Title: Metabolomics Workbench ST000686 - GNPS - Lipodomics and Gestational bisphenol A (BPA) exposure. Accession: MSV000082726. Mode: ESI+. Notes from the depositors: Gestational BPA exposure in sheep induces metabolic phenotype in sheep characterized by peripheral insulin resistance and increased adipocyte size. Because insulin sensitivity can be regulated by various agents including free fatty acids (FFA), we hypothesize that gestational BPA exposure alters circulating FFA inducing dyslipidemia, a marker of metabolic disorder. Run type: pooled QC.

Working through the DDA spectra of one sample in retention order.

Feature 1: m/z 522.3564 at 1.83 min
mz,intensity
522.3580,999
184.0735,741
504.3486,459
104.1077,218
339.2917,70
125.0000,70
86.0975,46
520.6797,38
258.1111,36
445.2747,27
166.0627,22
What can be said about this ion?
Level 3: LPC 18:1 | C26H52NO7P | [M+H]+. The chain is known only by its carbons and double bonds.
Annotated peaks: 522.3580 C26H53NO7P+ (precursor); 504.3486 C26H51NO6P+ (loss of H2O); 184.0735 C5H15NO4P+; 125.0000 C2H6O4P+; 104.1077 C5H14NO+; 86.0975 C5H12N+

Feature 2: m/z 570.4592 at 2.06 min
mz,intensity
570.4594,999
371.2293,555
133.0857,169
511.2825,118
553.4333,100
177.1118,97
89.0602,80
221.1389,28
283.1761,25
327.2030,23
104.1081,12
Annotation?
Likely formula C29H60O9 ([M+NH4]+, ion C29H64NO9+). Likely class: Organooxygen compounds.
Annotated peaks: 570.4594 C29H64NO9+ (precursor); 553.4333 C29H61O9+ (loss of NH3); 371.2293 C16H35O9+; 327.2030 C14H31O8+; 283.1761 C12H27O7+; 221.1389 C10H21O5+; 177.1118 C8H17O4+; 133.0857 C6H13O3+; 89.0602 C4H9O2+
Ranked candidates for C29H60O9 [M+NH4]+: 0.23 CCCCCCCCCCCC(C)OCCOCCOCCOCCOCCOCCOCCOCCO; 0.06 CCCCCCCCCCCCCOCCOCCOCCOCCOCCOCCOCCOCCO; 0.03 CCCCCCC(CCCCCC)OCCOCCOCCOCCOCCOCCOCCOCCO (in silico); 0.68 other

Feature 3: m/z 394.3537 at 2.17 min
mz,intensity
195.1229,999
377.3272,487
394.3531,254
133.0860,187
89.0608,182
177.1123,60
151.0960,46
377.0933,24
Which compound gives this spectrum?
Likely formula C21H44O5 ([M+NH4]+, ion C21H48NO5+). Likely class: Organooxygen compounds.
Annotated peaks: 394.3531 C21H48NO5+ (precursor); 377.3272 C21H45O5+ (loss of NH3); 195.1229 C8H19O5+; 151.0960 C6H15O4+
Ranked candidates for C21H44O5 [M+NH4]+: 0.26 2-[2-[2-(2-tridecoxyethoxy)ethoxy]ethoxy]ethanol, CCCCCCCCCCCCCOCCOCCOCCOCCO; 0.03 2-[2-[2-[2-(11-methyldodecoxy)ethoxy]ethoxy]ethoxy]ethanol, CC(C)CCCCCCCCCCOCCOCCOCCOCCO; 0.71 other

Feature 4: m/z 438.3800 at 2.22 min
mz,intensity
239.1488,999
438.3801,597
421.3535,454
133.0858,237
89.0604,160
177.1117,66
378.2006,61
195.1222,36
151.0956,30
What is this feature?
Likely formula C23H48O6 ([M+NH4]+, ion C23H52NO6+). Likely class: Organooxygen compounds.
Annotated peaks: 438.3801 C23H52NO6+ (precursor); 421.3535 C23H49O6+ (loss of NH3); 239.1488 C10H23O6+
Ranked candidates for C23H48O6 [M+NH4]+: 0.20 2-[2-[2-[2-(2-tridecoxyethoxy)ethoxy]ethoxy]ethoxy]ethanol, CCCCCCCCCCCCCOCCOCCOCCOCCOCCO; 0.08 CCCCCCCCCCCC(C)OCCOCCOCCOCCOCCO (in silico); 0.03 CC(C)CC(C)CCCC(C)CCOCCOCCOCCOCCOCCO; 0.69 other

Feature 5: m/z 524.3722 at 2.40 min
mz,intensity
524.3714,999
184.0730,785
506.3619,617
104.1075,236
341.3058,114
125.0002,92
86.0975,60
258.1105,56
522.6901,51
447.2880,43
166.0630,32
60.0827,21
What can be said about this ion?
Fragments are those of a lysophosphatidylcholine. Mass fits LPC 18:0, C26H54NO7P, as [M+H]+.
Annotated peaks: 524.3714 C26H55NO7P+ (precursor); 506.3619 C26H53NO6P+ (loss of H2O); 447.2880 C23H44O6P+ (loss of C3H11NO); 341.3058 C21H41O3+; 184.0730 C5H15NO4P+; 166.0630 C5H13NO3P+; 125.0002 C2H6O4P+; 104.1075 C5H14NO+; 86.0975 C5H12N+

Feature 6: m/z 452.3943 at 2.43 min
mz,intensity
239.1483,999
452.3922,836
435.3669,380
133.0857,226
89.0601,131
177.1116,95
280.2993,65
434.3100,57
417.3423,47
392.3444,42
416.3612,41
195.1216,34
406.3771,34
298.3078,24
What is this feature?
Likely formula C24H50O6 ([M+NH4]+, ion C24H54NO6+). Likely class: Organooxygen compounds.
Annotated peaks: 452.3922 C24H54NO6+ (precursor); 435.3669 C24H51O6+ (loss of NH3); 239.1483 C10H23O6+
Ranked candidates for C24H50O6 [M+NH4]+: 0.43 CCCCCCCCCCCCCCOCCOCCOCCOCCOCCO; 0.05 CCCCCCCCCCCCC(C)OCCOCCOCCOCCOCCO (in silico); 0.52 other

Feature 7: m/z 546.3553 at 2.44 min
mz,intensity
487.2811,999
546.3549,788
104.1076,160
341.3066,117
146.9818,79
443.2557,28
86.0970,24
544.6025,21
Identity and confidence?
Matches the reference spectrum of LPC 18:0: C26H54NO7P, ion [M+Na]+. Class: lysophosphatidylcholine.
Annotated peaks: 546.3549 C26H54NNaO7P+ (precursor); 487.2811 C23H45NaO7P+ (loss of C3H9N); 443.2557 C21H41NaO6P+; 341.3066 C21H41O3+; 146.9818 C2H5NaO4P+; 104.1076 C5H14NO+

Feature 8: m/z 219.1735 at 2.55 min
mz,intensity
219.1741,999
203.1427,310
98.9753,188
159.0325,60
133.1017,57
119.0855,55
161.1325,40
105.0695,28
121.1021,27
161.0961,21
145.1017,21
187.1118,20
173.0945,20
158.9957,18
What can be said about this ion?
The ion is C15H23O+.
Annotated peaks: 219.1741 C15H23O+ (precursor); 203.1427 C14H19O+ (loss of CH4); 161.1325 C12H17+ (loss of C3H6O); 161.0961 C11H13O+ (loss of C4H10); 145.1017 C11H13+ (loss of C4H10O); 133.1017 C10H13+ (loss of C5H10O); 121.1021 C9H13+ (loss of C6H10O); 119.0855 C9H11+; 105.0695 C8H9+
Ranked candidates for C15H24O2 [M+H-H2O]+: 0.30 3,5-Di-tert-butyl-4-hydroxybenzyl alcohol, CC(C)(C)c1cc(CO)cc(C(C)(C)C)c1O; 0.70 other

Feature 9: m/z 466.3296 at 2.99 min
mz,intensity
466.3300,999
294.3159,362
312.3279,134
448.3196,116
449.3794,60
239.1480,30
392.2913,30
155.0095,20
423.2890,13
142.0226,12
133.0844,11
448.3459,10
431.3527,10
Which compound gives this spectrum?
Likely formula C23H48NO6P ([M+H]+, ion C23H49NO6P+). Likely class: Glycerophospholipids.
Annotated peaks: 466.3300 C23H49NO6P+ (precursor); 448.3196 C23H47NO5P+ (loss of H2O); 392.2913 C20H43NO4P+ (loss of C3H6O2); 312.3279 C20H42NO+; 294.3159 C20H40N+; 155.0095 C3H8O5P+

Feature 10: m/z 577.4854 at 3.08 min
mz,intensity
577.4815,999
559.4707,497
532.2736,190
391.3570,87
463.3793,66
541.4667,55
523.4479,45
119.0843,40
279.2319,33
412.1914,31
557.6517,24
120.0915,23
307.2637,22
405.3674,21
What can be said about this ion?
Unassigned.

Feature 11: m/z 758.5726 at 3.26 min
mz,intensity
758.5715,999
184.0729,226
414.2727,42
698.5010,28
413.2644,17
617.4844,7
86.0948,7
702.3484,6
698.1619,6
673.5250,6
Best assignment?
Fragments are those of a phosphatidylcholine. Mass fits PC 34:2, C42H80NO8P, as [M+H]+.
Annotated peaks: 758.5715 C42H81NO8P+ (precursor); 413.2644 C19H42O7P+; 184.0729 C5H15NO4P+

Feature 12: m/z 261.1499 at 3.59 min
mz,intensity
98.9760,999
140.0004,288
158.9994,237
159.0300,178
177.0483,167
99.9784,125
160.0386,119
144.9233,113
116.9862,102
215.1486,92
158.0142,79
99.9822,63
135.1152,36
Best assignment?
No annotation.

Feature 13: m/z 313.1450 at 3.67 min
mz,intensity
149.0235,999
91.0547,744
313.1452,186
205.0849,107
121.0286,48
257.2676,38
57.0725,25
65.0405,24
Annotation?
[M+H]+ of C19H20O4: Benzyl butyl phthalate, CCCCOC(=O)c1ccccc1C(=O)OCc1ccccc1, or an isomer much like it. Likely class: Benzene and substituted derivatives.
Annotated peaks: 313.1452 C19H21O4+ (precursor); 205.0849 C12H13O3+; 149.0235 C8H5O3+; 121.0286 C7H5O2+; 91.0547 C7H7+
Ranked candidates for C19H20O4 [M+H]+: 0.42 Benzyl butyl phthalate, CCCCOC(=O)c1ccccc1C(=O)OCc1ccccc1; 0.58 other

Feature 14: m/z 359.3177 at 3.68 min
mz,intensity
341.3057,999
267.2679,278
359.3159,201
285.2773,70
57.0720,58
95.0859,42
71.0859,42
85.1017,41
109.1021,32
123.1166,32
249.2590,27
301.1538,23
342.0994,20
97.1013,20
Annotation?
C21H42O4, [M+H]+: MG 18:0 or an isomer (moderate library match). The spectrum gives chain length, not branching or attachment site. Compound class: monoacylglycerol.
Annotated peaks: 359.3159 C21H43O4+ (precursor); 341.3057 C21H41O3+ (loss of H2O); 285.2773 C18H37O2+ (loss of C3H6O2); 267.2679 C18H35O+ (loss of C3H8O3); 249.2590 C18H33+; 123.1166 C9H15+; 109.1021 C8H13+; 97.1013 C7H13+; 95.0859 C7H11+; 85.1017 C6H13+; 71.0859 C5H11+

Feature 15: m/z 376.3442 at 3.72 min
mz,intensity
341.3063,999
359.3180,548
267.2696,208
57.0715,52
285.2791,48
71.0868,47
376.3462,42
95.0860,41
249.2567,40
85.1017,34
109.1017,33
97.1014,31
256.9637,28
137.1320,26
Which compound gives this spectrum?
Likely formula C21H42O4 ([M+NH4]+, ion C21H46NO4+). Likely class: Glycerolipids.
Annotated peaks: 376.3462 C21H46NO4+ (precursor); 359.3180 C21H43O4+ (loss of NH3); 341.3063 C21H41O3+ (loss of H2O + NH3); 285.2791 C18H37O2+ (loss of C3H9NO2); 267.2696 C18H35O+; 249.2567 C18H33+; 95.0860 C7H11+; 71.0868 C5H11+

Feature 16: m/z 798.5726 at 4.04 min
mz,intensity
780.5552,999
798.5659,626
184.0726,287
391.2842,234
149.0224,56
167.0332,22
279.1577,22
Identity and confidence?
Likely formula C44H80NO9P ([M+H]+, ion C44H81NO9P+). Likely class: Glycerophospholipids.
Annotated peaks: 798.5659 C44H81NO9P+ (precursor); 780.5552 C44H79NO8P+ (loss of H2O); 391.2842 C24H39O4+; 184.0726 C5H15NO4P+; 149.0224 C8H5O3+

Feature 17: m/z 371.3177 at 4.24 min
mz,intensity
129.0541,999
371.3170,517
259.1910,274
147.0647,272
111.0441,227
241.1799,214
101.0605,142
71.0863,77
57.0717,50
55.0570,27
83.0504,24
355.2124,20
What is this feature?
The ion is C22H43O4+. Likely class: Fatty Acyls.
Annotated peaks: 371.3170 C22H43O4+ (precursor); 259.1910 C14H27O4+; 241.1799 C14H25O3+; 147.0647 C6H11O4+; 129.0541 C6H9O3+; 111.0441 C6H7O2+; 101.0605 C5H9O2+; 71.0863 C5H11+

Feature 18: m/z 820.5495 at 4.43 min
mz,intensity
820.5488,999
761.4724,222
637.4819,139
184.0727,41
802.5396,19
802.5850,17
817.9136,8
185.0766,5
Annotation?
Likely formula C44H80NO9P ([M+Na]+, ion C44H80NNaO9P+). Likely class: Glycerophospholipids.
Annotated peaks: 820.5488 C44H80NNaO9P+ (precursor); 802.5396 C44H78NNaO8P+ (loss of H2O); 761.4724 C41H71NaO9P+ (loss of C3H9N)

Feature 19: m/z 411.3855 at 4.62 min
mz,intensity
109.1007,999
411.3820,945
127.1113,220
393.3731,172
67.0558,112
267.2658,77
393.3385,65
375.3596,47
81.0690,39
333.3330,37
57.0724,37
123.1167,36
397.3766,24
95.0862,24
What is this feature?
The ion is C26H51O3+. Likely class: Fatty Acyls.
Annotated peaks: 411.3820 C26H51O3+ (precursor); 393.3731 C26H49O2+ (loss of H2O); 375.3596 C26H47O+ (loss of 2 H2O); 127.1113 C8H15O+; 109.1007 C8H13+

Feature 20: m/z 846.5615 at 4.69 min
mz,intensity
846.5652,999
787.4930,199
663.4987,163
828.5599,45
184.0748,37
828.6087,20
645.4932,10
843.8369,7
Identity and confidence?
Lipid PC 38:5;O (C46H82NO9P, [M+Na]+); chains and positions are not fixed.
Annotated peaks: 846.5652 C46H82NNaO9P+ (precursor); 787.4930 C43H73NaO9P+ (loss of C3H9N)
